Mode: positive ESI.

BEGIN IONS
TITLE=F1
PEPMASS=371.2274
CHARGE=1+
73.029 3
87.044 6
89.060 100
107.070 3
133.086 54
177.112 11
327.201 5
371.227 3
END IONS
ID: The ion is C16H35O9+. Class: Organooxygen compounds. (p = 0.99). Eluted at 0.0 min.
Peak assignments: 87.044 C4H7O2+; 89.060 C4H9O2+; 133.086 C6H13O3+; 177.112 C8H17O4+ (C8H18O5 lost); 327.201 C14H31O8+ (C2H4O lost); 371.227 precursor

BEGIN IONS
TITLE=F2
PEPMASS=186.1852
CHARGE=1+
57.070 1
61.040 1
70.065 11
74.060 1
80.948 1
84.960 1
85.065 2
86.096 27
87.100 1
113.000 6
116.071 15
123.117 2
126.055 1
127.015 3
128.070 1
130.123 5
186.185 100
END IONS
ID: Ion C11H24NO+, likely [M+H]+ of C11H23NO; structure open. (p = 0.90). Eluted at 0.3 min.
Peak assignments: 70.065 C4H8N+ (C7H16O lost); 85.065 C5H9O+ (C6H15N lost); 86.096 C5H12N+ (C6H12O lost); 123.117 C9H15+ (C2H9NO lost); 130.123 C7H16NO+ (C4H8 lost); 186.185 precursor

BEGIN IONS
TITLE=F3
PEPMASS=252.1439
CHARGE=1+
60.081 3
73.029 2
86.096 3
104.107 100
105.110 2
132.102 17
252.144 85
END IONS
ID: Best ion formula, uncertain: C10H22NO6+. (p = 0.80). Eluted at 0.3 min.
Peak assignments: 104.107 C5H14NO+ (C5H8O5 lost); 132.102 C6H14NO2+ (C4H8O4 lost); 252.144 precursor

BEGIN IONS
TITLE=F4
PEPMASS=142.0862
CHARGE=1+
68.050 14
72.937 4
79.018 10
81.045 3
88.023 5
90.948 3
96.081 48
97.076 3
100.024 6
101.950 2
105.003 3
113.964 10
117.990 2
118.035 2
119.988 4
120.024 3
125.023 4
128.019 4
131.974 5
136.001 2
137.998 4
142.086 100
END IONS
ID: The ion is C7H12NO2+. Class: Carboxylic acids and derivatives. (p = 0.99). Eluted at 0.3 min.
Peak assignments: 68.050 C4H6N+ (C3H6O2 lost); 79.018 C5H3O+ (C2H9NO lost); 96.081 C6H10N+ (CH2O2 lost); 142.086 precursor

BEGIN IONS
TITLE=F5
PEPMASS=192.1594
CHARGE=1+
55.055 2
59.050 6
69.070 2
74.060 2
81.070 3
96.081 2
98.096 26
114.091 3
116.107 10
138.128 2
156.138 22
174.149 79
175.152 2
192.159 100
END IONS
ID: [M+H]+, C9H21NO3, CC(O)CN(CC(C)O)CC(C)O, Triisopropanolamine [level 2]. Eluted at 0.3 min.
Peak assignments: 59.050 C3H7O+ (C6H15NO2 lost); 81.070 C6H9+ (C3H13NO3 lost); 96.081 C6H10N+ (C3H12O3 lost); 98.096 C6H12N+ (C3H10O3 lost); 114.091 C6H12NO+ (C3H10O2 lost); 116.107 C6H14NO+ (C3H8O2 lost); 138.128 C9H16N+ (3 H2O lost); 156.138 C9H18NO+ (2 H2O lost); 174.149 C9H20NO2+ (H2O lost); 192.159 precursor

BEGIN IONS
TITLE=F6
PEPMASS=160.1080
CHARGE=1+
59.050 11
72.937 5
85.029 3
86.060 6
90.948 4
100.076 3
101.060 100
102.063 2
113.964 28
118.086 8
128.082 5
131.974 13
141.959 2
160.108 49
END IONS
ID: Ion C6H14N3O2+, likely [M+H]+ of C6H13N3O2; structure open. Class: Carboxylic acids and derivatives. (p = 1.00). Eluted at 0.4 min.
Candidates for C6H13N3O2 [M+H]+, with the chance of each: Guanidinobutyric acid methyl ester, COC(=O)CCCNC(=N)N: 0.36; other: 0.64
Peak assignments: 59.050 C3H7O+ (C3H7N3O lost); 86.060 C4H8NO+ (C2H6N2O lost); 101.060 C5H9O2+ (CH5N3 lost); 118.086 C5H12NO2+ (CH2N2 lost); 128.082 C5H10N3O+ (CH4O lost); 160.108 precursor

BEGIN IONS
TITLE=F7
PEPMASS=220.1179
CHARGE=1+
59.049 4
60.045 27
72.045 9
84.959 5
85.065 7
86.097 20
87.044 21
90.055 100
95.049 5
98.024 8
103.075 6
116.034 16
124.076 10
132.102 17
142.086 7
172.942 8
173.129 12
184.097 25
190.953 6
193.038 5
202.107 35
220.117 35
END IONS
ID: Level 3: C9H17NO5 | [M+H]+ | pantothenic acid or isomer | CC(C)(CO)C(O)C(=O)NCCC(=O)O. Class: Organic oxygen compounds > Organooxygen compounds. Eluted at 0.5 min.
Peak assignments: 59.049 C3H7O+ (C6H11NO4 lost); 72.045 C3H6NO+ (C6H12O4 lost); 85.065 C5H9O+ (C4H9NO4 lost); 86.097 C5H12N+ (C4H6O5 lost); 90.055 C3H8NO2+ (C6H10O3 lost); 95.049 C6H7O+ (C3H11NO4 lost); 98.024 C4H4NO2+ (C5H14O3 lost); 103.075 C5H11O2+ (C4H7NO3 lost); 116.034 C4H6NO3+ (C5H12O2 lost); 124.076 C7H10NO+ (C2H8O4 lost); 142.086 C7H12NO2+ (C2H6O3 lost); 184.097 C9H14NO3+ (2 H2O lost); 202.107 C9H16NO4+ (H2O lost); 220.117 precursor

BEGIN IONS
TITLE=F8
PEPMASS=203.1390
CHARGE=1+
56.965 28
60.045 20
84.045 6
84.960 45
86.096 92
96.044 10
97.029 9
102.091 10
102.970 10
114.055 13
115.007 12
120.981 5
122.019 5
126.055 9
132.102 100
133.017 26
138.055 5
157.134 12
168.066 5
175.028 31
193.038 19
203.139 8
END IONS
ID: Ion C9H19N2O3+, likely [M+H]+ of C9H18N2O3; structure open. (p = 0.94). Eluted at 0.6 min.
Candidates for C9H18N2O3 [M+H]+, with the chance of each: Ala-Ile, CCC(C)C(NC(=O)C(C)N)C(=O)O: 0.22; Ala-Leu, CC(C)CC(NC(=O)C(C)N)C(=O)O: 0.19; other: 0.59
Peak assignments: 60.045 C2H6NO+ (C7H13NO2 lost); 84.045 C4H6NO+ (C5H13NO2 lost); 86.096 C5H12N+ (C4H7NO3 lost); 96.044 C5H6NO+ (C4H13NO2 lost); 97.029 C5H5O2+ (C4H14N2O lost); 102.091 C5H12NO+ (C4H7NO2 lost); 114.055 C5H8NO2+ (C4H11NO lost); 126.055 C6H8NO2+ (C3H11NO lost); 132.102 C6H14NO2+ (C3H5NO lost); 157.134 C8H17N2O+ (CH2O2 lost); 203.139 precursor

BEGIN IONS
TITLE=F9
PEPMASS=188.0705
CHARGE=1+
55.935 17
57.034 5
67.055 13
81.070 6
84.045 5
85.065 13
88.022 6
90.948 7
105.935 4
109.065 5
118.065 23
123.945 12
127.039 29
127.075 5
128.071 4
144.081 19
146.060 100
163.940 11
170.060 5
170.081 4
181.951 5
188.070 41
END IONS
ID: The ion is C11H10NO2+. (p = 1.00). Eluted at 0.9 min.
Peak assignments: 57.034 C3H5O+ (C8H5NO lost); 67.055 C5H7+ (C6H3NO2 lost); 84.045 C4H6NO+ (C7H4O lost); 118.065 C8H8N+ (C3H2O2 lost); 144.081 C10H10N+ (CO2 lost); 146.060 C9H8NO+ (C2H2O lost); 170.060 C11H8NO+ (H2O lost); 188.070 precursor

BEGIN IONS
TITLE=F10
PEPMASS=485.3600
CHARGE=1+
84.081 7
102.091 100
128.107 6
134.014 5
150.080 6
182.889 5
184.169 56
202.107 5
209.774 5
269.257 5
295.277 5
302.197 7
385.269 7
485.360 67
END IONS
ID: Ion C26H49N2O6+, likely [M+H]+ of C26H48N2O6; structure open. (p = 0.97). Eluted at 0.9 min.
Candidates for C26H48N2O6 [M+H]+, with the chance of each: CC1(C)CC(OC(=O)CCC(=O)OC2CC(C)(C)N(CCO)C(C)(C)C2)CC(C)(C)N1CCO: 0.49; CCON1C(C)(C)CC(OC(=O)CCC(=O)OC2CC(C)(C)N(OCC)C(C)(C)C2)CC1(C)C: 0.05; other: 0.46
Peak assignments: 84.081 C5H10N+; 102.091 C5H12NO+; 128.107 C7H14NO+; 184.169 C11H22NO+; 202.107 C9H16NO4+; 302.197 C15H28NO5+ (C11H21NO lost); 385.269 C20H37N2O5+ (C6H12O lost); 485.360 precursor

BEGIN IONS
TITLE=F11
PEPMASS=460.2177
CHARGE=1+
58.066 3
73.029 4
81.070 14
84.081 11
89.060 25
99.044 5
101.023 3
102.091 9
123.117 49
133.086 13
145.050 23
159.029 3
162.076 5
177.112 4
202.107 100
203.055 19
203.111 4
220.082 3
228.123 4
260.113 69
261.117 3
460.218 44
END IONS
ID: Best ion formula, uncertain: C21H34NO10+. (p = 0.58). Eluted at 1.7 min.
Peak assignments: 73.029 C3H5O2+; 81.070 C6H9+; 84.081 C5H10N+; 89.060 C4H9O2+; 99.044 C5H7O2+; 102.091 C5H12NO+; 123.117 C9H15+; 133.086 C6H13O3+; 145.050 C6H9O4+; 162.076 C6H12NO4+; 177.112 C8H17O4+; 202.107 C9H16NO4+; 203.055 C8H11O6+; 228.123 C11H18NO4+; 260.113 C11H18NO6+; 460.218 precursor

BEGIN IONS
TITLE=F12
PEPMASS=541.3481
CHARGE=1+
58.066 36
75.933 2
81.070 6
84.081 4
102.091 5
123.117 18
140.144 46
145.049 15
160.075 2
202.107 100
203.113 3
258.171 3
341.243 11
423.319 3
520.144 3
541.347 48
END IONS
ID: Ion C28H49N2O8+, likely [M+H]+ of C28H48N2O8; structure open. (p = 0.90). Eluted at 1.7 min.
Candidates for C28H48N2O8 [M+H]+, with the chance of each: CC1(C)CC(OC(=O)CCC(=O)OCCOC(=O)CCC(=O)OC2CC(C)(C)NC(C)(C)C2)CC(C)(C)N1 (in silico): 0.16; other: 0.84
Peak assignments: 58.066 C3H8N+; 81.070 C6H9+; 84.081 C5H10N+; 102.091 C5H12NO+; 123.117 C9H15+; 140.144 C9H18N+; 145.049 C6H9O4+; 202.107 C9H16NO4+; 341.243 C18H33N2O4+; 541.347 precursor

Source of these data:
Source given for the study: environmental samples
Acquired on: Q Exactive
Preparation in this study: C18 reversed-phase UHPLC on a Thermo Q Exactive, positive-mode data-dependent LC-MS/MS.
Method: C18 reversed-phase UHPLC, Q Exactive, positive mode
Study: EMP 500 Metabolomics
